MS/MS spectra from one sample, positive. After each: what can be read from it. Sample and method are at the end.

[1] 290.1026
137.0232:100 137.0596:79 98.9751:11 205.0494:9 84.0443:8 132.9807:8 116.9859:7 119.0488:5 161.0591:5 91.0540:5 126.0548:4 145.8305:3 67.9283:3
The ion is C15H16NO5+. Estimated probability 1.00. Elutes at 197 s.
Annotated peaks: 84.0443 C4H6NO+ | 91.0540 C7H7+ | 119.0488 C8H7O+ | 126.0548 C6H8NO2+ | 137.0232 C7H5O3+ | 137.0596 C8H9O2+ | 161.0591 C10H9O2+ | 205.0494 C11H9O4+ loss of C4H7NO

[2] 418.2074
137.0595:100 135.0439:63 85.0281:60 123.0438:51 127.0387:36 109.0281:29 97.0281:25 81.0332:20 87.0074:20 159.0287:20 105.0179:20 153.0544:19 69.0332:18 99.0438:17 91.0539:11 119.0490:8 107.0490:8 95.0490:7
Likely formula C19H28O9 ([M+NH4]+, ion C19H32NO9+). Estimated probability 0.98. Elutes at 198 s.
Annotated peaks: 69.0332 C4H5O+ | 81.0332 C5H5O+ | 85.0281 C4H5O2+ | 87.0074 C3H3O3+ | 91.0539 C7H7+ | 95.0490 C6H7O+ | 97.0281 C5H5O2+ | 99.0438 C5H7O2+ | 105.0179 C3H5O4+ | 107.0490 C7H7O+ | 109.0281 C6H5O2+ | 119.0490 C8H7O+ | 123.0438 C7H7O2+ | 127.0387 C6H7O3+ | 135.0439 C8H7O2+ | 137.0595 C8H9O2+ | 153.0544 C8H9O3+ | 159.0287 C6H7O5+

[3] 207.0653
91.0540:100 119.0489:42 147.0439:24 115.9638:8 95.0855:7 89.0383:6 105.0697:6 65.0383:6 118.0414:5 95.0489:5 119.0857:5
The ion is C11H11O4+. Likely class: Cinnamic acids and derivatives. Estimated probability 1.00. Elutes at 196 s.
Annotated peaks: 65.0383 C5H5+ | 89.0383 C7H5+ | 91.0540 C7H7+ | 95.0489 C6H7O+ | 105.0697 C8H9+ | 119.0489 C8H7O+ loss of C3H4O3 | 119.0857 C9H11+ loss of C2O4 | 147.0439 C9H7O2+ loss of C2H4O2

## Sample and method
Species: Piper
Acquired on: Orbitrap ID-X
Preparation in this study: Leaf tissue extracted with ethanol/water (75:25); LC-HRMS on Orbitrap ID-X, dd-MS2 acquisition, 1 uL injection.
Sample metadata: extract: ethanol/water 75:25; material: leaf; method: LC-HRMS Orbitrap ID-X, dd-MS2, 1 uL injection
Dataset: Piper Plants LC-HRMS Screening
Keywords: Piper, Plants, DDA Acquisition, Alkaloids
